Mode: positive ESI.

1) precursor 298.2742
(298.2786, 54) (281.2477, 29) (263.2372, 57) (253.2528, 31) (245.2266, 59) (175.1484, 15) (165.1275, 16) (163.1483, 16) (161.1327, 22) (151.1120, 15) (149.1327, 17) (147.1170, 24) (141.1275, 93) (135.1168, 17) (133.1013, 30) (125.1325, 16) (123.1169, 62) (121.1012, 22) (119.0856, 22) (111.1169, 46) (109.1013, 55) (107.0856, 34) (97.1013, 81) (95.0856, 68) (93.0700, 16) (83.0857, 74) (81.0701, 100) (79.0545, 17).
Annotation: Ion formula C18H36NO2+; adduct and structure open. Likely class: Fatty Acyls. Estimated probability 1.00. Observed at 10.5 min.
Peak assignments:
  79.0545 C6H7+
  81.0701 C6H9+
  83.0857 C6H11+
  93.0700 C7H9+
  95.0856 C7H11+
  97.1013 C7H13+
  107.0856 C8H11+
  109.1013 C8H13+
  111.1169 C8H15+
  119.0856 C9H11+
  123.1169 C9H15+
  125.1325 C9H17+
  135.1168 C10H15+
  141.1275 C9H17O+
  147.1170 C11H15+
  149.1327 C11H17+
  151.1120 C10H15O+
  161.1327 C12H17+
  163.1483 C12H19+
  245.2266 C18H29+
  253.2528 C17H33O+
  263.2372 C18H31O+
  281.2477 C18H33O2+

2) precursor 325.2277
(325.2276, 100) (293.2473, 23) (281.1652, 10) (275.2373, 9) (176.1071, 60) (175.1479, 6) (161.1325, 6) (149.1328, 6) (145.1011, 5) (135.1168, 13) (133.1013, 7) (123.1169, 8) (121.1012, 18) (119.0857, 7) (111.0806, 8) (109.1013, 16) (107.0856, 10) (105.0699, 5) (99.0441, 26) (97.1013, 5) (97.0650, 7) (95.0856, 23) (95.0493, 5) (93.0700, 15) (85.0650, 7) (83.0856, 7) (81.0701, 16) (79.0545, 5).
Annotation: Ion formula C21H29N2O+; adduct and structure open. Likely class: Benzene and substituted derivatives. Estimated probability 1.00. Observed at 10.6 min.
Peak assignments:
  79.0545 C6H7+
  81.0701 C6H9+
  83.0856 C6H11+
  85.0650 C5H9O+
  93.0700 C7H9+
  95.0493 C6H7O+
  95.0856 C7H11+
  97.0650 C6H9O+
  97.1013 C7H13+
  105.0699 C8H9+
  107.0856 C8H11+
  109.1013 C8H13+
  111.0806 C7H11O+
  119.0857 C9H11+
  123.1169 C9H15+
  135.1168 C10H15+
  145.1011 C11H13+
  149.1328 C11H17+
  161.1325 C12H17+
  175.1479 C13H19+
  176.1071 C11H14NO+
  281.1652 C18H21N2O+
  325.2276 C21H29N2O+ (precursor)

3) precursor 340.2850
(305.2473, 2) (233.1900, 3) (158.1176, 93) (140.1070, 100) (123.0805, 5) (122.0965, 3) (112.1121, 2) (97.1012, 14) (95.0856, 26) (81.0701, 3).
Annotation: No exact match. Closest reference: GABA-C12:0, CCCCCCCCCCCC(=O)NCCCC(=O)O ([M+H]+ 286.2377), shifted by +54.0470 (+C4H6). Likely C20H37NO3, observed as [M+H]+. The formula is firmer than the structure. Observed at 10.6 min.
Peak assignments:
  81.0701 C6H9+
  95.0856 C7H11+
  97.1012 C7H13+
  140.1070 C8H14NO+
  158.1176 C8H16NO2+
  305.2473 C20H33O2+

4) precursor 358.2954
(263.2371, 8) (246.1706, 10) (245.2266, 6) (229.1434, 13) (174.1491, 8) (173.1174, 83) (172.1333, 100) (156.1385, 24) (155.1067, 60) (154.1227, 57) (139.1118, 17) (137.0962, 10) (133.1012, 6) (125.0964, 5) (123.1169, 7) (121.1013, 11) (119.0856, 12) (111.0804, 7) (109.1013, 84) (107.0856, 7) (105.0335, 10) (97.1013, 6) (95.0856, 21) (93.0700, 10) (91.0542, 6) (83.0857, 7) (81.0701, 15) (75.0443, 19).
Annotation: Ion formula C20H40NO4+; adduct and structure open. Estimated probability 0.93. Observed at 10.6 min.
Peak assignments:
  75.0443 C3H7O2+
  81.0701 C6H9+
  83.0857 C6H11+
  91.0542 C7H7+
  93.0700 C7H9+
  95.0856 C7H11+
  97.1013 C7H13+
  105.0335 C7H5O+
  107.0856 C8H11+
  109.1013 C8H13+
  111.0804 C7H11O+
  119.0856 C9H11+
  123.1169 C9H15+
  125.0964 C8H13O+
  137.0962 C9H13O+
  139.1118 C9H15O+
  154.1227 C9H16NO+
  155.1067 C9H15O2+
  156.1385 C9H18NO+
  172.1333 C9H18NO2+
  173.1174 C9H17O3+
  174.1491 C9H20NO2+
  229.1434 C12H21O4+
  245.2266 C18H29+
  246.1706 C12H24NO4+
  263.2371 C18H31O+

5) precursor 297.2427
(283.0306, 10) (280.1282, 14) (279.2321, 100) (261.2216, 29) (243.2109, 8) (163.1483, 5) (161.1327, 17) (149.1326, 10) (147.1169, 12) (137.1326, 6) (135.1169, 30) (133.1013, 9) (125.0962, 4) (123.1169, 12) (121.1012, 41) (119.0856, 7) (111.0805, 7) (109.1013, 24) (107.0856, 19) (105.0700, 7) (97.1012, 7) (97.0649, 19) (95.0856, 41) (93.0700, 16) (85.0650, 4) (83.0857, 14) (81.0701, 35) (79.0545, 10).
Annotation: Ion formula C18H33O3+; adduct and structure open. Estimated probability 1.00. Observed at 10.6 min.
Peak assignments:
  79.0545 C6H7+
  81.0701 C6H9+
  83.0857 C6H11+
  93.0700 C7H9+
  95.0856 C7H11+
  97.0649 C6H9O+
  97.1012 C7H13+
  105.0700 C8H9+
  107.0856 C8H11+
  109.1013 C8H13+
  111.0805 C7H11O+
  119.0856 C9H11+
  123.1169 C9H15+
  125.0962 C8H13O+
  135.1169 C10H15+
  137.1326 C10H17+
  147.1169 C11H15+
  149.1326 C11H17+
  161.1327 C12H17+
  163.1483 C12H19+
  243.2109 C18H27+
  261.2216 C18H29O+
  279.2321 C18H31O2+

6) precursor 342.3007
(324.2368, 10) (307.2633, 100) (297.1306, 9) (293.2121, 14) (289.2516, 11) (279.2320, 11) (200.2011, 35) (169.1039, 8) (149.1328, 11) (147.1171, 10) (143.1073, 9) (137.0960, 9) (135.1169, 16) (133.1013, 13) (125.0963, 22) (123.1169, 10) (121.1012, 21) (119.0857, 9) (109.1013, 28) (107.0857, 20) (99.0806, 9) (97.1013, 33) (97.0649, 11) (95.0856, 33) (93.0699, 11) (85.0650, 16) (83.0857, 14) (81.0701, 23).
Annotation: Ion formula C20H40NO3+; adduct and structure open. Estimated probability 0.99. Observed at 10.6 min.
Peak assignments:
  81.0701 C6H9+
  83.0857 C6H11+
  85.0650 C5H9O+
  93.0699 C7H9+
  95.0856 C7H11+
  97.0649 C6H9O+
  97.1013 C7H13+
  99.0806 C6H11O+
  107.0857 C8H11+
  109.1013 C8H13+
  119.0857 C9H11+
  123.1169 C9H15+
  125.0963 C8H13O+
  135.1169 C10H15+
  137.0960 C9H13O+
  143.1073 C8H15O2+
  147.1171 C11H15+
  149.1328 C11H17+
  200.2011 C12H26NO+
  279.2320 C18H31O2+
  307.2633 C20H35O2+

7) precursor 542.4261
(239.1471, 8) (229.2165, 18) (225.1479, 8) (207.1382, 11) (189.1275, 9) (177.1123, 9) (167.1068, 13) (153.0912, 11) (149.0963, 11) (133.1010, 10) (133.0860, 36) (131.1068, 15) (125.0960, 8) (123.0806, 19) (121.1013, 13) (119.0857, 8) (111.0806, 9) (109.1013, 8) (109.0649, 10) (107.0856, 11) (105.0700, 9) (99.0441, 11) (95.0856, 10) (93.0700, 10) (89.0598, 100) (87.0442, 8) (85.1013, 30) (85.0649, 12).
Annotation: Ion C27H60NO9+, likely [M+NH4]+ of C27H56O9; structure open. Likely class: Organooxygen compounds. Estimated probability 0.95. Observed at 10.6 min.
Peak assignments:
  85.0649 C5H9O+
  85.1013 C6H13+
  87.0442 C4H7O2+
  89.0598 C4H9O2+
  93.0700 C7H9+
  95.0856 C7H11+
  99.0441 C5H7O2+
  105.0700 C8H9+
  107.0856 C8H11+
  109.0649 C7H9O+
  109.1013 C8H13+
  111.0806 C7H11O+
  119.0857 C9H11+
  125.0960 C8H13O+
  131.1068 C7H15O2+
  153.0912 C9H13O2+
  167.1068 C10H15O2+
  177.1123 C8H17O4+
  189.1275 C13H17O+
  207.1382 C13H19O2+
  225.1479 C13H21O3+
  229.2165 C14H29O2+

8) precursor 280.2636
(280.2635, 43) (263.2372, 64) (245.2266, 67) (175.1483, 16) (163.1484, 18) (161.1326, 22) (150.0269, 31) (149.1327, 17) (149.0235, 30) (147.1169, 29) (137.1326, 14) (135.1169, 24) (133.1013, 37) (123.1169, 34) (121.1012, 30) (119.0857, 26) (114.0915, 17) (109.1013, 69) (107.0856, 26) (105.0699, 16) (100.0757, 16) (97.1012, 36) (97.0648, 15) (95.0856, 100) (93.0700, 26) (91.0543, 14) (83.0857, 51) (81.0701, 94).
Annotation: Ion formula C18H34NO+; adduct and structure open. Estimated probability 0.99. Observed at 10.7 min.
Peak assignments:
  81.0701 C6H9+
  83.0857 C6H11+
  91.0543 C7H7+
  93.0700 C7H9+
  95.0856 C7H11+
  97.0648 C6H9O+
  97.1012 C7H13+
  100.0757 C5H10NO+
  105.0699 C8H9+
  107.0856 C8H11+
  109.1013 C8H13+
  114.0915 C6H12NO+
  119.0857 C9H11+
  123.1169 C9H15+
  135.1169 C10H15+
  137.1326 C10H17+
  147.1169 C11H15+
  149.1327 C11H17+
  163.1484 C12H19+
  245.2266 C18H29+
  263.2372 C18H31O+
  280.2635 C18H34NO+ (precursor)

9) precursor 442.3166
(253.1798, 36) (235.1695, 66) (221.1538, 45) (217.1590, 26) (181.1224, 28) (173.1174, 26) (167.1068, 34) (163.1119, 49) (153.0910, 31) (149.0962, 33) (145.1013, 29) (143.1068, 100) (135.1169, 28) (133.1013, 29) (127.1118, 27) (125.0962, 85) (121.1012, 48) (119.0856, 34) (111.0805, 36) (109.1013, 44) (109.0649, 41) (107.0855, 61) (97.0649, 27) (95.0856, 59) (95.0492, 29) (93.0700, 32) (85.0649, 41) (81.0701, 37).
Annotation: Ion formula C24H44NO6+; adduct and structure open. Estimated probability 0.99. Observed at 10.7 min.
Peak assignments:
  81.0701 C6H9+
  85.0649 C5H9O+
  93.0700 C7H9+
  95.0492 C6H7O+
  95.0856 C7H11+
  97.0649 C6H9O+
  107.0855 C8H11+
  109.0649 C7H9O+
  109.1013 C8H13+
  111.0805 C7H11O+
  119.0856 C9H11+
  125.0962 C8H13O+
  127.1118 C8H15O+
  135.1169 C10H15+
  143.1068 C8H15O2+
  145.1013 C11H13+
  153.0910 C9H13O2+
  163.1119 C11H15O+
  167.1068 C10H15O2+
  173.1174 C9H17O3+
  181.1224 C11H17O2+
  217.1590 C15H21O+
  221.1538 C14H21O2+
  235.1695 C15H23O2+
  253.1798 C15H25O3+

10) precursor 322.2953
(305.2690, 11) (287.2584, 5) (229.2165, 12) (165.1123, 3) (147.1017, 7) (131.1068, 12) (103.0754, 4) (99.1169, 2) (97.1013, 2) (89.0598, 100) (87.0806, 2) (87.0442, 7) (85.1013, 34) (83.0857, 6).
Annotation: Ion C17H40NO4+, likely [M+NH4]+ of C17H36O4; structure open. Likely class: Organooxygen compounds. Estimated probability 0.99. Observed at 10.7 min.
Structure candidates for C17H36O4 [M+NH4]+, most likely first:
  CCCCCCCCCCOCCOCCOCC(C)O (in silico), p=16%
  not listed, p=84%
Peak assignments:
  83.0857 C6H11+
  85.1013 C6H13+
  87.0442 C4H7O2+
  103.0754 C5H11O2+
  131.1068 C7H15O2+
  147.1017 C7H15O3+
  229.2165 C14H29O2+
  287.2584 C17H35O3+
  305.2690 C17H37O4+

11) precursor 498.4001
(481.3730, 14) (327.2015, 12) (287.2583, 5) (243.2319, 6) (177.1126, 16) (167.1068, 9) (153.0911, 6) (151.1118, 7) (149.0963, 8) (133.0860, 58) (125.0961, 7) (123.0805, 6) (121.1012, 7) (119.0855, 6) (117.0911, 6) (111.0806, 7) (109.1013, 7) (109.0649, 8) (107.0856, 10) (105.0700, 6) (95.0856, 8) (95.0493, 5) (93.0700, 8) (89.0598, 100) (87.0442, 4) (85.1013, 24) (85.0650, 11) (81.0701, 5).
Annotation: Ion C25H56NO8+, likely [M+NH4]+ of C25H52O8; structure open. Likely class: Organooxygen compounds. Estimated probability 0.96. Observed at 10.7 min.
Structure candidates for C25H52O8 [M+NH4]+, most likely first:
  CCCCCCCCCCCOCCOCCOCCOCCOCCOCCOCCO, p=37%
  not listed, p=63%
Peak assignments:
  81.0701 C6H9+
  85.0650 C5H9O+
  85.1013 C6H13+
  87.0442 C4H7O2+
  89.0598 C4H9O2+
  93.0700 C7H9+
  95.0493 C6H7O+
  95.0856 C7H11+
  105.0700 C8H9+
  107.0856 C8H11+
  109.0649 C7H9O+
  109.1013 C8H13+
  111.0806 C7H11O+
  117.0911 C6H13O2+
  119.0855 C9H11+
  125.0961 C8H13O+
  151.1118 C10H15O+
  153.0911 C9H13O2+
  167.1068 C10H15O2+
  177.1126 C8H17O4+
  243.2319 C15H31O2+
  327.2015 C14H31O8+
  481.3730 C25H53O8+

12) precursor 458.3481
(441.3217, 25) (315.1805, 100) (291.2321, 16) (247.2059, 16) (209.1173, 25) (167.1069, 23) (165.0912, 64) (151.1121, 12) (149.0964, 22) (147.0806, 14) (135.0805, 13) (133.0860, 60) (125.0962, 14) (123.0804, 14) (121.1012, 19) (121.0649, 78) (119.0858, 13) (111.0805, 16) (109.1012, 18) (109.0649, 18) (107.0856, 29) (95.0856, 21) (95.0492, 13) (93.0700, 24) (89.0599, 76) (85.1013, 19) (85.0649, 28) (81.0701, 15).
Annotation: Ion formula C25H48NO6+; adduct and structure open. Likely class: Benzene and substituted derivatives. Estimated probability 1.00. Observed at 10.7 min.
Peak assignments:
  81.0701 C6H9+
  85.0649 C5H9O+
  85.1013 C6H13+
  93.0700 C7H9+
  95.0492 C6H7O+
  95.0856 C7H11+
  107.0856 C8H11+
  109.0649 C7H9O+
  109.1012 C8H13+
  111.0805 C7H11O+
  119.0858 C9H11+
  121.0649 C8H9O+
  125.0962 C8H13O+
  147.0806 C10H11O+
  151.1121 C10H15O+
  165.0912 C10H13O2+
  167.1069 C10H15O2+
  209.1173 C12H17O3+
  247.2059 C17H27O+
  315.1805 C16H27O6+
  441.3217 C25H45O6+

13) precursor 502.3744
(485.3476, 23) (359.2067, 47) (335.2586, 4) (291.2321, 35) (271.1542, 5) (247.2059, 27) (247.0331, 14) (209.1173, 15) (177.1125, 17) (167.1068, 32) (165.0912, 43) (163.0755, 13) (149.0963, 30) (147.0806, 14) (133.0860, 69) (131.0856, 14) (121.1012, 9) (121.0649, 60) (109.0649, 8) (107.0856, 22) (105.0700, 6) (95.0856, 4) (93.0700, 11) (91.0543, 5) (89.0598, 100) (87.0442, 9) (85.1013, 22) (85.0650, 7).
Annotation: Ion formula C27H52NO7+; adduct and structure open. Likely class: Benzene and substituted derivatives. Estimated probability 1.00. Observed at 10.8 min.
Peak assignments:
  85.0650 C5H9O+
  85.1013 C6H13+
  87.0442 C4H7O2+
  91.0543 C7H7+
  93.0700 C7H9+
  95.0856 C7H11+
  105.0700 C8H9+
  107.0856 C8H11+
  109.0649 C7H9O+
  121.0649 C8H9O+
  131.0856 C10H11+
  147.0806 C10H11O+
  163.0755 C10H11O2+
  165.0912 C10H13O2+
  167.1068 C10H15O2+
  209.1173 C12H17O3+
  247.2059 C17H27O+
  271.1542 C14H23O5+
  359.2067 C18H31O7+
  485.3476 C27H49O7+

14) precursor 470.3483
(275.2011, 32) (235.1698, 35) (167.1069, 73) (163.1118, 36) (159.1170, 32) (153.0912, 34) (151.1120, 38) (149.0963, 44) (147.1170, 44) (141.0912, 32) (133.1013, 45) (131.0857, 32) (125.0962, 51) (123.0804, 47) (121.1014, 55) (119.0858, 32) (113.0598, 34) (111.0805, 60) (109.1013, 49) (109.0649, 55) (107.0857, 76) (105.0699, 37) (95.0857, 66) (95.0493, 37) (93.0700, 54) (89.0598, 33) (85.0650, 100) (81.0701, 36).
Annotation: Ion C26H48NO6+, likely [M+NH4]+ of C26H44O6; structure open. Estimated probability 0.93. Observed at 10.8 min.
Peak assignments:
  81.0701 C6H9+
  85.0650 C5H9O+
  93.0700 C7H9+
  95.0493 C6H7O+
  95.0857 C7H11+
  105.0699 C8H9+
  107.0857 C8H11+
  109.0649 C7H9O+
  109.1013 C8H13+
  111.0805 C7H11O+
  113.0598 C6H9O2+
  119.0858 C9H11+
  125.0962 C8H13O+
  131.0857 C10H11+
  141.0912 C8H13O2+
  147.1170 C11H15+
  151.1120 C10H15O+
  153.0912 C9H13O2+
  159.1170 C12H15+
  163.1118 C11H15O+
  167.1069 C10H15O2+
  235.1698 C15H23O2+

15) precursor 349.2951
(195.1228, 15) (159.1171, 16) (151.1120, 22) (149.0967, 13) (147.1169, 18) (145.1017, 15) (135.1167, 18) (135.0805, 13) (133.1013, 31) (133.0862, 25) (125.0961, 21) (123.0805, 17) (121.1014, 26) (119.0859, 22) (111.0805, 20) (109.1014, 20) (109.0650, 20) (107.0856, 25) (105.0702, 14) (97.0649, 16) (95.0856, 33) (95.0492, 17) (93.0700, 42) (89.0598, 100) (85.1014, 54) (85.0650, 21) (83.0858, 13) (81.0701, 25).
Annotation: Ion C19H41O5+, likely [M+H]+ of C19H40O5; structure open. Likely class: Organooxygen compounds. Estimated probability 0.96. Observed at 10.8 min.
Structure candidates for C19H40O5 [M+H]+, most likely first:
  2-[2-[2-(2-undecoxyethoxy)ethoxy]ethoxy]ethanol, CCCCCCCCCCCOCCOCCOCCOCCO, p=11%
  not listed, p=89%
Peak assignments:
  81.0701 C6H9+
  83.0858 C6H11+
  85.0650 C5H9O+
  85.1014 C6H13+
  93.0700 C7H9+
  95.0492 C6H7O+
  95.0856 C7H11+
  97.0649 C6H9O+
  105.0702 C8H9+
  107.0856 C8H11+
  109.0650 C7H9O+
  109.1014 C8H13+
  111.0805 C7H11O+
  119.0859 C9H11+
  125.0961 C8H13O+
  135.1167 C10H15+
  145.1017 C11H13+
  147.1169 C11H15+
  151.1120 C10H15O+
  159.1171 C12H15+
  195.1228 C8H19O5+

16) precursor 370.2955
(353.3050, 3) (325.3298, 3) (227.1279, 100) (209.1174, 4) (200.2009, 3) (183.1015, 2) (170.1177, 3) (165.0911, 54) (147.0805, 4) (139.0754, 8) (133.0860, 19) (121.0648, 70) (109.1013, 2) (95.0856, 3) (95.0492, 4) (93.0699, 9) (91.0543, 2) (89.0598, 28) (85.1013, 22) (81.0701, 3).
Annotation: Ion C21H40NO4+, likely [M+NH4]+ of C21H36O4; structure open. Likely class: Phenol ethers. Estimated probability 0.99. Observed at 10.8 min.
Structure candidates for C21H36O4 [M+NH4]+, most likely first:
  CCCCCCC(C)(C)c1ccc(OCCOCCOCCO)cc1, p=29%
  not listed, p=71%
Peak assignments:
  85.1013 C6H13+
  93.0699 C7H9+
  95.0492 C6H7O+
  121.0648 C8H9O+
  139.0754 C8H11O2+
  147.0805 C10H11O+
  165.0911 C10H13O2+
  227.1279 C12H19O4+

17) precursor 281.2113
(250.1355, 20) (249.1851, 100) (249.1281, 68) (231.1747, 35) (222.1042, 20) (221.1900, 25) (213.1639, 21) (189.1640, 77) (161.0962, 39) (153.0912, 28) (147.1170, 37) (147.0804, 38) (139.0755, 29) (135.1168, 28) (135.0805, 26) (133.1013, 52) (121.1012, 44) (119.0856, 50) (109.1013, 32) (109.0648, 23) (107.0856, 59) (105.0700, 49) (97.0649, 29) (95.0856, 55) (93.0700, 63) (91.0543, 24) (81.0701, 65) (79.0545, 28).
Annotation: Ion formula C17H29O3+; adduct and structure open. Estimated probability 1.00. Observed at 10.8 min.
Peak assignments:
  79.0545 C6H7+
  81.0701 C6H9+
  91.0543 C7H7+
  93.0700 C7H9+
  95.0856 C7H11+
  97.0649 C6H9O+
  105.0700 C8H9+
  107.0856 C8H11+
  109.0648 C7H9O+
  109.1013 C8H13+
  119.0856 C9H11+
  135.1168 C10H15+
  139.0755 C8H11O2+
  147.0804 C10H11O+
  147.1170 C11H15+
  153.0912 C9H13O2+
  189.1640 C14H21+
  213.1639 C16H21+
  221.1900 C15H25O+
  231.1747 C16H23O+
  249.1851 C16H25O2+

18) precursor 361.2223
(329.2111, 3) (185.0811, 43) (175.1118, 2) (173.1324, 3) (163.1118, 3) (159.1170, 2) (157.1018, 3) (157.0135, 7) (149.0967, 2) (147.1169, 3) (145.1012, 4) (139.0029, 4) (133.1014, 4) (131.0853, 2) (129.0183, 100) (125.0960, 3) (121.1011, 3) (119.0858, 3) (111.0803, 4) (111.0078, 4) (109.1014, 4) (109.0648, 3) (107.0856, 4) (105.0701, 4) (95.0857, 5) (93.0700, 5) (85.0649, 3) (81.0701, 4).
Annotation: Tributyl citrate, CCCCOC(=O)CC(O)(CC(=O)OCCCC)C(=O)OCCCC or a close isomer (C18H32O7, [M+H]+). Likely class: Carboxylic acids and derivatives. Estimated probability 0.97. Observed at 10.9 min.
Structure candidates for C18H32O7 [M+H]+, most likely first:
  Tributyl citrate, CCCCOC(=O)CC(O)(CC(=O)OCCCC)C(=O)OCCCC, p=29%
  tris(2-methylpropyl) 2-hydroxypropane-1,2,3-tricarboxylate, CC(C)COC(=O)CC(O)(CC(=O)OCC(C)C)C(=O)OCC(C)C, p=4%
  not listed, p=67%
Peak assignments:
  81.0701 C6H9+
  93.0700 C7H9+
  95.0857 C7H11+
  105.0701 C8H9+
  107.0856 C8H11+
  129.0183 C5H5O4+
  145.1012 C11H13+
  157.0135 C6H5O5+
  185.0811 C9H13O4+

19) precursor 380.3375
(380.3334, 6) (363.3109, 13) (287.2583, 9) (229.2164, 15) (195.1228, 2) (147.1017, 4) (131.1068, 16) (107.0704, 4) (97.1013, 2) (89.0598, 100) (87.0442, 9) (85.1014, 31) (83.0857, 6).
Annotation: 3,6,9,12-Tetraoxatetracosan-1-ol, CCCCCCCCCCCCOCCOCCOCCOCCO or a close isomer (C20H42O5, [M+NH4]+). Likely class: Organooxygen compounds. Estimated probability 0.92. Observed at 10.9 min.
Structure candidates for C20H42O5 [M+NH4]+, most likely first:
  3,6,9,12-Tetraoxatetracosan-1-ol, CCCCCCCCCCCCOCCOCCOCCOCCO, p=33%
  CCCCCCCCCCOCCOCCOCC(C)OCC(C)O (in silico), p=7%
  not listed, p=60%
Peak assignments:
  83.0857 C6H11+
  85.1014 C6H13+
  87.0442 C4H7O2+
  131.1068 C7H15O2+
  287.2583 C17H35O3+
  363.3109 C20H43O5+
  380.3334 C20H46NO5+ (precursor)

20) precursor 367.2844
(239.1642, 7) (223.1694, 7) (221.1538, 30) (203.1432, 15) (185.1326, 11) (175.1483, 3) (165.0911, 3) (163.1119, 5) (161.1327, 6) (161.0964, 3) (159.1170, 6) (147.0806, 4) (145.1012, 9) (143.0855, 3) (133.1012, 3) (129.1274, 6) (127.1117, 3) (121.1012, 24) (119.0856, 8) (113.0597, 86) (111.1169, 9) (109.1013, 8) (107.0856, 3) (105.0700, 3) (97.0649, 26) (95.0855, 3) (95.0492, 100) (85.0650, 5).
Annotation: Ion formula C22H39O4+; adduct and structure open. Estimated probability 0.95. Observed at 10.9 min.
Peak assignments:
  85.0650 C5H9O+
  95.0492 C6H7O+
  97.0649 C6H9O+
  109.1013 C8H13+
  111.1169 C8H15+
  113.0597 C6H9O2+
  119.0856 C9H11+
  129.1274 C8H17O+
  145.1012 C11H13+
  147.0806 C10H11O+
  159.1170 C12H15+
  161.1327 C12H17+
  163.1119 C11H15O+
  185.1326 C14H17+
  221.1538 C14H21O2+
  223.1694 C14H23O2+
  239.1642 C14H23O3+

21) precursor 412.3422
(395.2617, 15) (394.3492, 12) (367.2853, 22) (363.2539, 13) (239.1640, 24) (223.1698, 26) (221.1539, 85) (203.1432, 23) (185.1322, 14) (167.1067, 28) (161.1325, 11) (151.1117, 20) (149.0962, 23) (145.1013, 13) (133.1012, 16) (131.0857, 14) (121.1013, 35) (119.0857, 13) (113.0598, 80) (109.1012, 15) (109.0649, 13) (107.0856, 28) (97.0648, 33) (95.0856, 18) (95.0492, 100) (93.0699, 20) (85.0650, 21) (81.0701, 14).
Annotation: Ion formula C24H46NO4+; adduct and structure open. Estimated probability 0.95. Observed at 10.9 min.
Peak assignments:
  81.0701 C6H9+
  85.0650 C5H9O+
  93.0699 C7H9+
  95.0492 C6H7O+
  95.0856 C7H11+
  97.0648 C6H9O+
  107.0856 C8H11+
  109.0649 C7H9O+
  109.1012 C8H13+
  113.0598 C6H9O2+
  119.0857 C9H11+
  131.0857 C10H11+
  145.1013 C11H13+
  151.1117 C10H15O+
  161.1325 C12H17+
  167.1067 C10H15O2+
  185.1322 C14H17+
  203.1432 C14H19O+
  221.1539 C14H21O2+
  223.1698 C14H23O2+
  239.1640 C14H23O3+
  367.2853 C22H39O4+

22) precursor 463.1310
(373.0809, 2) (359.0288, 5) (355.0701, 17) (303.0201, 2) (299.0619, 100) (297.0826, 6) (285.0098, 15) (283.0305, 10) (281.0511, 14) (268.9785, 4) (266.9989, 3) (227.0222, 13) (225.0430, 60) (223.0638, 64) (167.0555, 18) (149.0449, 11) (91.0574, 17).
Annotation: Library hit: FC(F)(F)Oc1ccc(N2CC(C)N(S(=O)(=O)c3cccc4c3CC(C(=O)O)C4)C(C)C2)cc1; C23H25F3N2O5S; [M+H-2H2O]+. Observed at 11.0 min.
Peak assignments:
  91.0574 C4H11S+
  297.0826 C20H10FN2+
  299.0619 C16H13NO3S+•
  303.0201 C15H6F3N2S+
  355.0701 C19H10F3N2O2+
  359.0288 C17H9F2N2O3S+

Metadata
Source given for the study: environmental samples
MS platform: Q Exactive
Study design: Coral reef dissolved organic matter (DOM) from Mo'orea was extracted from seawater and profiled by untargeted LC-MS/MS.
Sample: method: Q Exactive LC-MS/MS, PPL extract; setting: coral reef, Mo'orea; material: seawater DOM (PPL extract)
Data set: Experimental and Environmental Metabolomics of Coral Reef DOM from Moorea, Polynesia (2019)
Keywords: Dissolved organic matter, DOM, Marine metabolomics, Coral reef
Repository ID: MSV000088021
